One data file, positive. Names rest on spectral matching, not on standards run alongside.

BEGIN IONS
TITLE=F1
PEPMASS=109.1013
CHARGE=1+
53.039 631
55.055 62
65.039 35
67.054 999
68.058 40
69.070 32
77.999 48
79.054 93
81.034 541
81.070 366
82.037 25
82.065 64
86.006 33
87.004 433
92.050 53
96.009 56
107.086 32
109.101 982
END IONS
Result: Ion formula C8H13+; adduct and structure open. Retention 225 s.
Annotated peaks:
  53.039: C4H5+ (loss of C4H8)
  55.055: C4H7+ (loss of C4H6)
  67.054: C5H7+ (loss of C3H6)
  79.054: C6H7+ (loss of C2H6)
  81.070: C6H9+ (loss of C2H4)
  109.101: C8H13+ (precursor)

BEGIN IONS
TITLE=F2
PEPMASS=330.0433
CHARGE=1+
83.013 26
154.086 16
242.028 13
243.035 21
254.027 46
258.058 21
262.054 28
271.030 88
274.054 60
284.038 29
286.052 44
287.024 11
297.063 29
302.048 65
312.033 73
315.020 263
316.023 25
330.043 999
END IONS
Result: Ion C16H12NO5S+, likely [M+H]+ of C16H11NO5S; structure open. Retention 225 s.
Annotated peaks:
  83.013: C4H3O2+
  242.028: C13H8NO2S+ (loss of C3H4O3)
  254.027: C14H8NO2S+ (loss of C2H4O3)
  258.058: C14H12NO2S+ (loss of C2O3)
  271.030: C14H9NO3S+•
  274.054: C14H12NO3S+ (loss of C2O2)
  284.038: C15H10NO3S+ (loss of CH2O2)
  297.063: C16H11NO5+•
  302.048: C15H12NO4S+ (loss of CO)
  312.033: C16H10NO4S+ (loss of H2O)
  315.020: C15H9NO5S+•
  330.043: C16H12NO5S+ (precursor)

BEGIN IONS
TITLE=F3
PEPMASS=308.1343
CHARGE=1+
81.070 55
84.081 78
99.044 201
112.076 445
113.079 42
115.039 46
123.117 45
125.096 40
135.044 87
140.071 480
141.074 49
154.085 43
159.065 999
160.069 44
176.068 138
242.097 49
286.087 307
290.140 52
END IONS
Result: Ion formula C12H22NO8+; adduct and structure open. Retention 225 s.
Annotated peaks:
  81.070: C6H9+
  99.044: C5H7O2+
  115.039: C5H7O3+
  123.117: C9H15+
  125.096: C8H13O+
  135.044: C8H7O2+
  159.065: C7H11O4+

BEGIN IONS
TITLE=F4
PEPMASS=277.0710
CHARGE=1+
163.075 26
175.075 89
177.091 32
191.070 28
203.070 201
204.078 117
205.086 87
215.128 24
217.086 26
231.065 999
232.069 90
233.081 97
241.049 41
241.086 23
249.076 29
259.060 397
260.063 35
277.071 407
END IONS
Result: Ion formula C14H13O6+; adduct and structure open. Retention 226 s.
Annotated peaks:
  175.075: C11H11O2+
  203.070: C12H11O3+ (loss of C2H2O3)
  204.078: C12H12O3+•
  205.086: C12H13O3+ (loss of C2O3)
  231.065: C13H11O4+ (loss of CH2O2)
  233.081: C13H13O4+ (loss of CO2)
  241.049: C14H9O4+ (loss of 2 H2O)
  259.060: C14H11O5+ (loss of H2O)
  277.071: C14H13O6+ (precursor)

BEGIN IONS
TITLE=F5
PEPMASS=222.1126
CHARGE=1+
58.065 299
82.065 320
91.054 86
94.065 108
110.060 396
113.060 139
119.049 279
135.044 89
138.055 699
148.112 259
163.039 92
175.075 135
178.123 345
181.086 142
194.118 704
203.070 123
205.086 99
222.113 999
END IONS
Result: Ion formula C12H16NO3+; adduct and structure open. Retention 227 s.
Annotated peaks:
  58.065: C3H8N+
  82.065: C5H8N+
  91.054: C7H7+
  94.065: C6H8N+
  110.060: C6H8NO+
  113.060: C6H9O2+
  119.049: C8H7O+
  135.044: C8H7O2+ (loss of C4H9NO)
  138.055: C7H8NO2+ (loss of C5H8O)
  148.112: C10H14N+ (loss of C2H2O3)
  163.039: C9H7O3+ (loss of C3H9N)
  175.075: C11H11O2+ (loss of CH5NO)
  178.123: C11H16NO+ (loss of CO2)
  181.086: C10H13O3+ (loss of C2H3N)
  194.118: C11H16NO2+ (loss of CO)
  205.086: C12H13O3+ (loss of NH3)
  222.113: C12H16NO3+ (precursor)

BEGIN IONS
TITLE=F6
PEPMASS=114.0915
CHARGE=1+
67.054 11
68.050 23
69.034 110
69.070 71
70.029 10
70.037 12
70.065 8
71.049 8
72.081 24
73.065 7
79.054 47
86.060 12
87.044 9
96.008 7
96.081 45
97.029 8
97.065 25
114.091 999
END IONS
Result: Ion formula C6H12NO+; adduct and structure open. Retention 228 s.
Annotated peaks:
  67.054: C5H7+ (loss of CH5NO)
  68.050: C4H6N+ (loss of C2H6O)
  69.034: C4H5O+ (loss of C2H7N)
  69.070: C5H9+ (loss of CH3NO)
  70.029: C3H4NO+ (loss of C3H8)
  70.065: C4H8N+ (loss of C2H4O)
  71.049: C4H7O+ (loss of C2H5N)
  72.081: C4H10N+ (loss of C2H2O)
  73.065: C4H9O+ (loss of C2H3N)
  79.054: C6H7+ (loss of H2O + NH3)
  86.060: C4H8NO+ (loss of C2H4)
  96.081: C6H10N+ (loss of H2O)
  97.065: C6H9O+ (loss of NH3)
  114.091: C6H12NO+ (precursor)

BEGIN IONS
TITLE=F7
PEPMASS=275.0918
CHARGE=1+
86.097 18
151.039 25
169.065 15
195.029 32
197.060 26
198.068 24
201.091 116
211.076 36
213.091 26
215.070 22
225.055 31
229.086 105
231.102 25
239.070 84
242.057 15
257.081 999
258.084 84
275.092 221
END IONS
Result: Ion formula C15H15O5+; adduct and structure open. Likely class: Benzopyrans. Retention 229 s.
Annotated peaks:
  201.091: C13H13O2+ (loss of C2H2O3)
  229.086: C14H13O3+ (loss of CH2O2)
  239.070: C15H11O3+ (loss of 2 H2O)
  257.081: C15H13O4+ (loss of H2O)
  275.092: C15H15O5+ (precursor)

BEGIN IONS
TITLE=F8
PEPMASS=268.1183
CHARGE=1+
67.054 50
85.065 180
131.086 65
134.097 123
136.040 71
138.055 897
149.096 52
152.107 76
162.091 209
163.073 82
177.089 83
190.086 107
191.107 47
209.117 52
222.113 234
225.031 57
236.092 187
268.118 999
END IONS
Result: Tentative composition C13H18NO5+. Retention 229 s.
Annotated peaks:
  67.054: C5H7+
  85.065: C5H9O+
  131.086: C10H11+
  134.097: C9H12N+
  136.040: C7H6NO2+
  138.055: C7H8NO2+
  149.096: C10H13O+
  152.107: C9H14NO+
  162.091: C10H12NO+
  190.086: C11H12NO2+ (loss of C2H6O3)
  191.107: C12H15O2+ (loss of CH3NO3)
  209.117: C12H17O3+ (loss of CHNO2)
  222.113: C12H16NO3+ (loss of CH2O2)
  236.092: C12H14NO4+ (loss of CH4O)
  268.118: C13H18NO5+ (precursor)

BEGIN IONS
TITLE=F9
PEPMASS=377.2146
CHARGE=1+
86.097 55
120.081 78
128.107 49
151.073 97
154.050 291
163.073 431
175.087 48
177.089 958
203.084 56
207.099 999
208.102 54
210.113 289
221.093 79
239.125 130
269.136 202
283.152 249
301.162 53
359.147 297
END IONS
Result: [M+H]+ of C14H28N6O6; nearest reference COCN(CO)c1nc(N(COC)COC)nc(N(COC)COC)n1, or a close isomer. Retention 230 s.
Annotated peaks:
  163.073: C6H7N6+
  177.089: C7H9N6+
  207.099: C8H11N6O+
  283.152: C11H19N6O3+ (loss of C3H10O3)
  301.162: C11H21N6O4+ (loss of C3H8O2)

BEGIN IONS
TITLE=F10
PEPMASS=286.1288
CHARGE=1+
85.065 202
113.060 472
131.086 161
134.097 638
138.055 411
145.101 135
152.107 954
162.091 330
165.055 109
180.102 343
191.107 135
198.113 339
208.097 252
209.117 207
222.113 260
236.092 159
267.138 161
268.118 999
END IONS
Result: Ion C13H20NO6+, likely [M+H]+ of C13H19NO6; structure open. Retention 230 s.
Annotated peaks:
  85.065: C5H9O+
  113.060: C6H9O2+
  131.086: C10H11+
  134.097: C9H12N+
  138.055: C7H8NO2+
  145.101: C11H13+
  152.107: C9H14NO+
  162.091: C10H12NO+
  165.055: C9H9O3+
  180.102: C10H14NO2+
  191.107: C12H15O2+ (loss of CH5NO4)
  198.113: C10H16NO3+ (loss of C3H4O3)
  208.097: C11H14NO3+ (loss of C2H6O3)
  209.117: C12H17O3+ (loss of CH3NO3)
  222.113: C12H16NO3+ (loss of CH2O2 + H2O)
  236.092: C12H14NO4+ (loss of CH6O2)
  268.118: C13H18NO5+ (loss of H2O)

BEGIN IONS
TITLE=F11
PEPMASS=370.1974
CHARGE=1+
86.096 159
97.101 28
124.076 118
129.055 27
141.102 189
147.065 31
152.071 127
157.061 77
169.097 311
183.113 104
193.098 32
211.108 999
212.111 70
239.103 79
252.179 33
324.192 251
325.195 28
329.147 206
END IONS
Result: Ion C17H28N3O6+, likely [M+H]+ of C17H27N3O6; structure open. Likely class: Carboxylic acids and derivatives. Retention 231 s.
Annotated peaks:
  86.096: C5H12N+
  124.076: C7H10NO+
  141.102: C7H13N2O+
  152.071: C8H10NO2+
  157.061: C6H9N2O3+
  169.097: C8H13N2O2+
  183.113: C9H15N2O2+
  211.108: C10H15N2O3+
  239.103: C11H15N2O4+
  324.192: C16H26N3O4+ (loss of CH2O2)

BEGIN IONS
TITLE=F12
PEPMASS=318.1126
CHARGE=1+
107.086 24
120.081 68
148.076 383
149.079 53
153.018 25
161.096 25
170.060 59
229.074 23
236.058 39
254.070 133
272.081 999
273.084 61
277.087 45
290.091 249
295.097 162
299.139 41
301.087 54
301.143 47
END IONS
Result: Unassigned. Retention 231 s.

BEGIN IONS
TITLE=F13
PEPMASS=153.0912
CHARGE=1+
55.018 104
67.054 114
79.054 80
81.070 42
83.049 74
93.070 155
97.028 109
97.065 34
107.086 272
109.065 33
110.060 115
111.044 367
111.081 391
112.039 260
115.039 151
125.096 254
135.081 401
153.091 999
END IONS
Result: Ion formula C9H13O2+; adduct and structure open. Retention 231 s.
Annotated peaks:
  55.018: C3H3O+ (loss of C6H10O)
  67.054: C5H7+ (loss of C4H6O2)
  79.054: C6H7+ (loss of C3H6O2)
  81.070: C6H9+ (loss of C3H4O2)
  83.049: C5H7O+ (loss of C4H6O)
  93.070: C7H9+ (loss of C2H4O2)
  97.028: C5H5O2+ (loss of C4H8)
  97.065: C6H9O+ (loss of C3H4O)
  107.086: C8H11+ (loss of CH2O2)
  109.065: C7H9O+ (loss of C2H4O)
  111.044: C6H7O2+ (loss of C3H6)
  111.081: C7H11O+ (loss of C2H2O)
  125.096: C8H13O+ (loss of CO)
  135.081: C9H11O+ (loss of H2O)
  153.091: C9H13O2+ (precursor)

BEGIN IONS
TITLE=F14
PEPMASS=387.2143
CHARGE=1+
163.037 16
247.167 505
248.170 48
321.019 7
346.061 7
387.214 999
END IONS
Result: Ion C21H32NaO5+, likely [M+Na]+ of C21H32O5; structure open. Retention 232 s.
Ranked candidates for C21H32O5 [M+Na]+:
  Talarolutin B, CC1CC(=O)C2=C(O1)OC1(C)CCC3C(C)(C)C(O)CC(O)C3(C)C1C2: 0.22
  Tricycloalternarene 6a, CC(CCC(O)C(C)(C)O)C1=CCC2(C)OC3=C(CC12)C(=O)CCC3O: 0.11
  Tricycloalternarene E, CC(CO)CCCC(C)C1=CCC2(C)OC3=C(CC12O)C(=O)C(O)CC3: 0.11
  Tricycloalternarene 6b, CC(CCC(O)C(C)(C)O)C1=CCC2(C)OC3=C(CC12)C(=O)C(O)CC3: 0.08
  not listed: 0.48
Annotated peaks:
  247.167: C14H24NaO2+
  387.214: C21H32NaO5+ (precursor)

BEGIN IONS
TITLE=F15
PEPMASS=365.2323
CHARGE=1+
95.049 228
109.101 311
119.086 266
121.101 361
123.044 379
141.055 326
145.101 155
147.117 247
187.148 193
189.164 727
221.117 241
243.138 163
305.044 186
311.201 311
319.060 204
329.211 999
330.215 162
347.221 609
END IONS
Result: Ion formula C21H33O5+; adduct and structure open. Retention 232 s.
Annotated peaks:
  95.049: C6H7O+
  109.101: C8H13+
  119.086: C9H11+
  121.101: C9H13+
  123.044: C7H7O2+
  141.055: C7H9O3+
  145.101: C11H13+
  147.117: C11H15+
  187.148: C14H19+
  189.164: C14H21+
  221.117: C13H17O3+
  311.201: C21H27O2+ (loss of 3 H2O)
  329.211: C21H29O3+ (loss of 2 H2O)
  347.221: C21H31O4+ (loss of H2O)

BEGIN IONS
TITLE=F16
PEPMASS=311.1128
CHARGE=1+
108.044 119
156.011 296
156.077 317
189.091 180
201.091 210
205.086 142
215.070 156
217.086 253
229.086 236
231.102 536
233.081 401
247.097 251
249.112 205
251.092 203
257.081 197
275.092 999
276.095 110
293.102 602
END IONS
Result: Ion formula C15H19O7+; adduct and structure open. Retention 232 s.
Annotated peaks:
  189.091: C12H13O2+
  201.091: C13H13O2+
  205.086: C12H13O3+
  215.070: C13H11O3+ (loss of C2H8O4)
  217.086: C13H13O3+ (loss of C2H6O4)
  229.086: C14H13O3+ (loss of CH6O4)
  231.102: C14H15O3+ (loss of CH4O4)
  233.081: C13H13O4+ (loss of C2H6O3)
  247.097: C14H15O4+ (loss of CH2O2 + H2O)
  249.112: C14H17O4+ (loss of CH2O3)
  251.092: C13H15O5+ (loss of C2H4O2)
  257.081: C15H13O4+ (loss of 3 H2O)
  275.092: C15H15O5+ (loss of 2 H2O)
  293.102: C15H17O6+ (loss of H2O)

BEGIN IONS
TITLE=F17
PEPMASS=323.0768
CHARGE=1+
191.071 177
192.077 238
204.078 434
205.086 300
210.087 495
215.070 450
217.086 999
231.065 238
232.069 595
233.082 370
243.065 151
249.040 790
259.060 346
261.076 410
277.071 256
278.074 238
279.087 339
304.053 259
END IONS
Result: Ion C15H15O8+, likely [M+H]+ of C15H14O8; structure open. Retention 232 s.
Ranked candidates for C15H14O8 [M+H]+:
  COc1cc(OC)c2c(CC(C(=O)O)C(=O)O)cc(=O)oc2c1: 0.07
  Cc1cc(O)c2c(=O)c(C(O)C(=O)O)c(CCC(=O)O)oc2c1: 0.05
  Altenuic acid IV, COc1cc(O)c(C(=O)O)c(C(=CC(=O)O)C(C)=CC(=O)O)c1: 0.04
  COc1cc(O)c2c(c1)C1(CC(=O)OC1(C)CC(=O)O)OC2=O: 0.03
  not listed: 0.81
Annotated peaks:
  191.071: C11H11O3+
  204.078: C12H12O3+•
  205.086: C12H13O3+
  215.070: C13H11O3+
  217.086: C13H13O3+
  231.065: C13H11O4+ (loss of C2H4O4)
  243.065: C14H11O4+ (loss of CH4O4)
  249.040: C12H9O6+ (loss of C3H6O2)
  259.060: C14H11O5+ (loss of CH2O2 + H2O)
  261.076: C14H13O5+ (loss of CH2O3)
  277.071: C14H13O6+ (loss of CH2O2)
  279.087: C14H15O6+ (loss of CO2)

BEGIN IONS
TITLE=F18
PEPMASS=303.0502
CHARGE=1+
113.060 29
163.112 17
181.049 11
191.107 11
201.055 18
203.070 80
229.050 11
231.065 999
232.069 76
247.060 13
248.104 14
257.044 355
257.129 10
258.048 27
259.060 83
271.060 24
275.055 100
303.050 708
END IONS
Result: Ion formula C15H11O7+; adduct and structure open. Retention 232 s.
Annotated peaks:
  203.070: C12H11O3+ (loss of C3O4)
  231.065: C13H11O4+ (loss of C2O3)
  257.044: C14H9O5+ (loss of CH2O2)
  259.060: C14H11O5+ (loss of CO2)
  275.055: C14H11O6+ (loss of CO)
  303.050: C15H11O7+ (precursor)

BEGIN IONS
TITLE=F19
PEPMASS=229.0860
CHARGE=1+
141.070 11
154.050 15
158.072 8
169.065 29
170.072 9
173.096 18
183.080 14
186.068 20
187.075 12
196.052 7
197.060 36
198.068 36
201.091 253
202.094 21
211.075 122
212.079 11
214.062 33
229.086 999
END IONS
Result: Ion formula C14H13O3+; adduct and structure open. Retention 233 s.
Annotated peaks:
  141.070: C11H9+ (loss of C3H4O3)
  169.065: C12H9O+ (loss of C2H4O2)
  173.096: C12H13O+ (loss of C2O2)
  183.080: C13H11O+ (loss of CH2O2)
  187.075: C12H11O2+ (loss of C2H2O)
  197.060: C13H9O2+ (loss of CH4O)
  198.068: C13H10O2+•
  201.091: C13H13O2+ (loss of CO)
  211.075: C14H11O2+ (loss of H2O)
  214.062: C13H10O3+•
  229.086: C14H13O3+ (precursor)

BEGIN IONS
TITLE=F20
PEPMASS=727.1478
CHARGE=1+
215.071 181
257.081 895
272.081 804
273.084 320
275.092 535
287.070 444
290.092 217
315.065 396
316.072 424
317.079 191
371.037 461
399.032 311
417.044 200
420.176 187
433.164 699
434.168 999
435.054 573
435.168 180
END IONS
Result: Unknown. Retention 234 s.

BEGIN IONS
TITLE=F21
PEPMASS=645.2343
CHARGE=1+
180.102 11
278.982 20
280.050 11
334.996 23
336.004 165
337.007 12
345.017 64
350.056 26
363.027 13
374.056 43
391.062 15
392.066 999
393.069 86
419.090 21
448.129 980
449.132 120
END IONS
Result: Not annotated. Retention 235 s.

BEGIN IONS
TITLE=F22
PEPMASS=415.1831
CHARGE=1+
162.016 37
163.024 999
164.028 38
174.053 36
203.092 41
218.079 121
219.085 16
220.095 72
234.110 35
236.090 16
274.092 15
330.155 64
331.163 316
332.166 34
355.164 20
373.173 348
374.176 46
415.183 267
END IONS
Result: No annotation. Retention 235 s.

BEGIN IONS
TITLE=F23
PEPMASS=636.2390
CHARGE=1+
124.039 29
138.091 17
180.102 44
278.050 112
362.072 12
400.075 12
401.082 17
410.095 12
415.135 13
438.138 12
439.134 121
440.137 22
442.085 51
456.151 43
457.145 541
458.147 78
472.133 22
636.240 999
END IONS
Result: No annotation. Retention 236 s.

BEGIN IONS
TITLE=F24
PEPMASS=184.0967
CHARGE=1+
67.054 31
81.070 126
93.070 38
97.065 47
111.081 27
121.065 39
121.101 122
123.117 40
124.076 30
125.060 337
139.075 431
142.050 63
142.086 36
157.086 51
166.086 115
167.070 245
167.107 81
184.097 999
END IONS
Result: Ion C9H14NO3+, likely [M+H]+ of C9H13NO3; structure open. Retention 237 s.
Ranked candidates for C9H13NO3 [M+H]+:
  3-Aipta, CC(=O)C1=C(O)C(C(C)C)NC1=O: 0.15
  not listed: 0.85
Annotated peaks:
  67.054: C5H7+
  81.070: C6H9+
  93.070: C7H9+ (loss of C2H5NO3)
  97.065: C6H9O+ (loss of C3H5NO2)
  111.081: C7H11O+ (loss of C2H3NO2)
  121.065: C8H9O+ (loss of CH5NO2)
  124.076: C7H10NO+ (loss of C2H4O2)
  125.060: C7H9O2+ (loss of C2H5NO)
  139.075: C8H11O2+ (loss of CH3NO)
  142.050: C6H8NO3+ (loss of C3H6)
  142.086: C7H12NO2+ (loss of C2H2O)
  157.086: C8H13O3+ (loss of HCN)
  166.086: C9H12NO2+ (loss of H2O)
  167.070: C9H11O3+ (loss of NH3)
  184.097: C9H14NO3+ (precursor)

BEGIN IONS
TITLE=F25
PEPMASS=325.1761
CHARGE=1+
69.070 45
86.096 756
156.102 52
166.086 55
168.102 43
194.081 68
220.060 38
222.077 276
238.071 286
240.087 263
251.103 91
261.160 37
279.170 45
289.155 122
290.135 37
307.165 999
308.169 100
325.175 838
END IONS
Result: Ion C16H25N2O5+, likely [M+H]+ of C16H24N2O5; structure open. Retention 237 s.
Annotated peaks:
  69.070: C5H9+
  86.096: C5H12N+
  156.102: C8H14NO2+
  166.086: C9H12NO2+
  168.102: C9H14NO2+
  194.081: C10H12NO3+
  222.077: C11H12NO4+
  238.071: C11H12NO5+ (loss of C5H13N)
  240.087: C11H14NO5+ (loss of C5H11N)
  251.103: C12H15N2O4+ (loss of C4H10O)
  279.170: C15H23N2O3+ (loss of CH2O2)
  289.155: C16H21N2O3+ (loss of 2 H2O)
  307.165: C16H23N2O4+ (loss of H2O)
  325.175: C16H25N2O5+ (precursor)

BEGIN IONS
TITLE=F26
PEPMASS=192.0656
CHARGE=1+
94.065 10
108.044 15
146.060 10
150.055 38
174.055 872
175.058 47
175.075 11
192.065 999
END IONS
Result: Ion formula C10H10NO3+; adduct and structure open. Retention 239 s.
Annotated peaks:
  150.055: C8H8NO2+ (loss of C2H2O)
  174.055: C10H8NO2+ (loss of H2O)
  192.065: C10H10NO3+ (precursor)

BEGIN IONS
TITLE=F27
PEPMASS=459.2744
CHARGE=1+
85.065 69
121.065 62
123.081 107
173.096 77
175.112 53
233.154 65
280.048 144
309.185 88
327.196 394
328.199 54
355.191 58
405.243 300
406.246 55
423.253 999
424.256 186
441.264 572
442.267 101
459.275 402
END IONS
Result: Ion formula C27H39O6+; adduct and structure open. Likely class: Steroids and steroid derivatives. Retention 240 s.
Annotated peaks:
  85.065: C5H9O+
  121.065: C8H9O+
  123.081: C8H11O+
  173.096: C12H13O+
  175.112: C12H15O+
  233.154: C15H21O2+
  309.185: C21H25O2+
  327.196: C21H27O3+
  355.191: C22H27O4+
  405.243: C27H33O3+ (loss of 3 H2O)
  423.253: C27H35O4+ (loss of 2 H2O)
  441.264: C27H37O5+ (loss of H2O)
  459.275: C27H39O6+ (precursor)

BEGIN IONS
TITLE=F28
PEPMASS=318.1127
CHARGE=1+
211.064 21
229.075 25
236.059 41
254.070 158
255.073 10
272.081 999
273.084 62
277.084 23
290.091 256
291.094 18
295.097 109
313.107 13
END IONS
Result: Unassigned. Retention 241 s.

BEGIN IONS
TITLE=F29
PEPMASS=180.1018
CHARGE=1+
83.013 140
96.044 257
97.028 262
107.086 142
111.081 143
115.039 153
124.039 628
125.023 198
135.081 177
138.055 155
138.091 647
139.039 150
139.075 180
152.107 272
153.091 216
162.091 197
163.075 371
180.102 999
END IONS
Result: Tentative composition C10H14NO2+. Retention 243 s.
Annotated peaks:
  83.013: C4H3O2+ (loss of C6H11N)
  96.044: C5H6NO+ (loss of C5H8O)
  97.028: C5H5O2+ (loss of C5H9N)
  107.086: C8H11+ (loss of C2H3NO2)
  111.081: C7H11O+ (loss of C3H3NO)
  124.039: C6H6NO2+ (loss of C4H8)
  135.081: C9H11O+ (loss of CH3NO)
  138.055: C7H8NO2+ (loss of C3H6)
  138.091: C8H12NO+ (loss of C2H2O)
  139.075: C8H11O2+ (loss of C2H3N)
  152.107: C9H14NO+ (loss of CO)
  153.091: C9H13O2+ (loss of HCN)
  162.091: C10H12NO+ (loss of H2O)
  163.075: C10H11O2+ (loss of NH3)
  180.102: C10H14NO2+ (precursor)

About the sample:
Sample origin: Alternaria
MS platform: Q Exactive
Time: 3 weeks
Material: fungal culture extract
Extract: ethyl acetate
Method: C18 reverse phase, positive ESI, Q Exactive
Title: Chemical and Genetic Fungal Diversity
